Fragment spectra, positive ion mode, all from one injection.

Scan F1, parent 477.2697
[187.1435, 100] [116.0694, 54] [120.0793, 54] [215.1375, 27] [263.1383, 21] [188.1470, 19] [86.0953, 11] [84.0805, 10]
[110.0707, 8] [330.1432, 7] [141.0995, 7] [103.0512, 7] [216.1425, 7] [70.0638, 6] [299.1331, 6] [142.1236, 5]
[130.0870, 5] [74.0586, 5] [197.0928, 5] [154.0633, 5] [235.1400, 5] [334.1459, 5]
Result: Ion C24H37N4O6+, likely [M+H]+ of C24H36N4O6; structure open. Class: Polypeptides. Confidence 0.94. Elutes at 207 s.
Peak assignments: 299.1331 C12H19N4O5+; 263.1383 C14H19N2O3+; 215.1375 C10H19N2O3+; 187.1435 C9H19N2O2+; 154.0633 C11H8N+; 141.0995 C7H13N2O+; 120.0793 C8H10N+; 116.0694 C5H10NO2+; 110.0707 C5H8N3+; 86.0953 C5H12N+; 84.0805 C5H10N+; 74.0586 C3H8NO+; 70.0638 C4H8N+
Candidates for C24H36N4O6 [M+H]+, with the chance of each: CCC(C)C(NC(=O)C(N)C(C)O)C(=O)NC(Cc1ccccc1)C(=O)N1CCCC1C(=O)O (in silico) (13%); CC(C)CC(NC(=O)C(N)C(C)O)C(=O)NC(Cc1ccccc1)C(=O)N1CCCC1C(=O)O (in silico) (8%); not listed (79%)

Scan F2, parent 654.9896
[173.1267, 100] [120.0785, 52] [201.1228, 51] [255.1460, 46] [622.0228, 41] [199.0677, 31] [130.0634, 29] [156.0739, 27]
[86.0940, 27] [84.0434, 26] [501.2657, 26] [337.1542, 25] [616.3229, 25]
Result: No annotation. Elutes at 209 s.

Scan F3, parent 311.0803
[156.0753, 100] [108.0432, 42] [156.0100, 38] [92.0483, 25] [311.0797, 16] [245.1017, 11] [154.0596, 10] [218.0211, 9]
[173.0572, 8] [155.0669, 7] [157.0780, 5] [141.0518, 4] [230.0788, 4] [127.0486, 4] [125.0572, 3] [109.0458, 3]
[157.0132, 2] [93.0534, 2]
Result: Sulfadimethoxine, C12H14N4O4S, [M+H]+, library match (level 2). SMILES COc1cc(NS(=O)(=O)c2ccc(N)cc2)nc(OC)n1 Alternative with the same formula: Sulfadoxine (COc1ncnc(NS(=O)(=O)c2ccc(N)cc2)c1OC). Elutes at 233 s.
Peak assignments: 311.0797 C12H15N4O4S+ (precursor); 245.1017 C12H13N4O2+; 218.0211 C6H8N3O4S+; 156.0753 C6H10N3O2+; 156.0100 C6H6NO2S+; 154.0596 C6H8N3O2+; 127.0486 C5H7N2O2+; 108.0432 C6H6NO+; 92.0483 C6H6N+

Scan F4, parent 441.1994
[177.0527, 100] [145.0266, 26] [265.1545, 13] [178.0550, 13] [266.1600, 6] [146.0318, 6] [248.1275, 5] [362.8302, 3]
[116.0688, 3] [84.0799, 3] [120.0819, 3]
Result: [M+H]+ of C24H28N2O6. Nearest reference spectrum Diferuloyl putrescine, COc1cc(C=CC(=O)NCCCCNC(=O)C=Cc2ccc(O)c(OC)c2)ccc1O; the fit is partial, so an isomer is as likely. Elutes at 238 s.
Peak assignments: 248.1275 C14H18NO3+; 177.0527 C10H9O3+; 145.0266 C9H5O2+

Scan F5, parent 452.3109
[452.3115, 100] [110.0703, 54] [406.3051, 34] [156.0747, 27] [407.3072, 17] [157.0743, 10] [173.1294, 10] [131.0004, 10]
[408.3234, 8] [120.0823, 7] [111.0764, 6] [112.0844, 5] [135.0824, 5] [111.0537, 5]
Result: Ion C24H42N3O5+, likely [M+H]+ of C24H41N3O5; structure open. Class: Carboxylic acids and derivatives. Confidence 0.93. Elutes at 258 s.
Peak assignments: 452.3115 C24H42N3O5+ (precursor); 406.3051 C23H40N3O3+; 173.1294 C13H17+; 157.0743 C10H9N2+; 156.0747 C6H10N3O2+; 112.0844 C5H10N3+; 111.0537 C5H7N2O+; 110.0703 C5H8N3+
Candidates for C24H41N3O5 [M+H]+, with the chance of each: O=C(O)CCCCCCCCCCCCCCCCC(=O)NC(Cc1cnc[nH]1)C(=O)O (in silico) (12%); O=C(CCCCCCCC1OC1CCCCCCCCO)NC(Cc1cnc[nH]1)C(=O)O (in silico) (4%); not listed (84%)

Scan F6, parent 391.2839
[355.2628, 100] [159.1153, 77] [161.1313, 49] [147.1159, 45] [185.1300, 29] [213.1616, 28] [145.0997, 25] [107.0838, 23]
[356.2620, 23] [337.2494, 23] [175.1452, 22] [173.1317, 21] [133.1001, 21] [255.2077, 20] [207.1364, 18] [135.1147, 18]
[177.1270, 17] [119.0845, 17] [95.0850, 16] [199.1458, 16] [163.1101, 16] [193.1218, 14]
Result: Ion C24H39O4+, likely [M+H]+ of C24H38O4; structure open. Class: Steroids and steroid derivatives. Confidence 0.80. Elutes at 288 s.
Peak assignments: 355.2628 C24H35O2+; 337.2494 C24H33O+; 255.2077 C19H27+; 213.1616 C16H21+; 207.1364 C13H19O2+; 199.1458 C15H19+; 193.1218 C12H17O2+; 185.1300 C14H17+; 177.1270 C12H17O+; 175.1452 C13H19+; 173.1317 C13H17+; 163.1101 C11H15O+; 161.1313 C12H17+; 159.1153 C12H15+; 147.1159 C11H15+; 145.0997 C11H13+; 135.1147 C10H15+; 133.1001 C10H13+; 119.0845 C9H11+; 107.0838 C8H11+; 95.0850 C7H11+
Candidates, with the chance of each: CC(CCC(=O)O)C1CCC2C3CC(=O)C4CC(O)CCC4(C)C3CCC12C as [M+H]+ (16%); 3beta,7beta-Dihydroxychol-5-en-24-oic Acid, CC(CCC(=O)O)C1CCC2C3C(O)C=C4CC(O)CCC4(C)C3CCC12C as [M+H]+ (6%); Muricholic acid, CC(CCC(=O)O)C1CCC2C3C(O)C(O)C4CC(O)CCC4(C)C3CCC12C as [M+H-H2O]+ (4%); 12alpha-hydroxy-3-oxo-5beta-cholan-24-oate, CC(CCC(=O)O)C1CCC2C3CCC4CC(=O)CCC4(C)C3CC(O)C12C as [M+H]+ (4%); not listed (70%)

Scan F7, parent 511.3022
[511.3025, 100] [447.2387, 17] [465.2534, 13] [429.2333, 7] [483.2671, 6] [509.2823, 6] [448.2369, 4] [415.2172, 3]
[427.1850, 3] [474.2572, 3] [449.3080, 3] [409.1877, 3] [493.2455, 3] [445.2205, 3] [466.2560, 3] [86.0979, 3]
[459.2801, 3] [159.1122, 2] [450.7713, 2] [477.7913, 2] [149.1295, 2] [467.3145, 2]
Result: Unknown. Elutes at 296 s.

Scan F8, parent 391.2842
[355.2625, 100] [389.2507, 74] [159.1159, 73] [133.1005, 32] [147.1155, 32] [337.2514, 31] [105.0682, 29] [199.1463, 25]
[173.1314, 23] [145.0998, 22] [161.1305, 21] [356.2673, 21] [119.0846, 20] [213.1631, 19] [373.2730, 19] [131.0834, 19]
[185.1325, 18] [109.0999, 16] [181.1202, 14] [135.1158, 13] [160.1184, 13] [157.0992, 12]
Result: Ion C24H39O4+, likely [M+H]+ of C24H38O4; structure open. Confidence 0.82. Elutes at 297 s.
Peak assignments: 373.2730 C24H37O3+; 355.2625 C24H35O2+; 337.2514 C24H33O+; 213.1631 C16H21+; 199.1463 C15H19+; 185.1325 C14H17+; 181.1202 C11H17O2+; 173.1314 C13H17+; 161.1305 C12H17+; 159.1159 C12H15+; 157.0992 C12H13+; 147.1155 C11H15+; 145.0998 C11H13+; 135.1158 C10H15+; 133.1005 C10H13+; 131.0834 C10H11+; 119.0846 C9H11+; 109.0999 C8H13+; 105.0682 C8H9+
Candidates for C24H38O4 [M+H]+, with the chance of each: 3beta,7beta-Dihydroxychol-5-en-24-oic Acid, CC(CCC(=O)O)C1CCC2C3C(O)C=C4CC(O)CCC4(C)C3CCC12C (6%); CC(CCC(=O)O)C1CCC2C3CC(=O)C4CC(O)CCC4(C)C3CCC12C (6%); not listed (88%)

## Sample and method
Species: Mus musculus
Mass spectrometer: maXis
Preparation in this study: Samples extracted in 1:1 methanol/water with sulfamethazine, homogenized, dried and resuspended with sulfadimethoxine; C18 reversed-phase UHPLC-MS/MS on a Q-Exactive.
Material: feces
Time: day 9 of C21
Treatment: control virus (no DREADD) with C21
Genotype: TH-Cre
Repository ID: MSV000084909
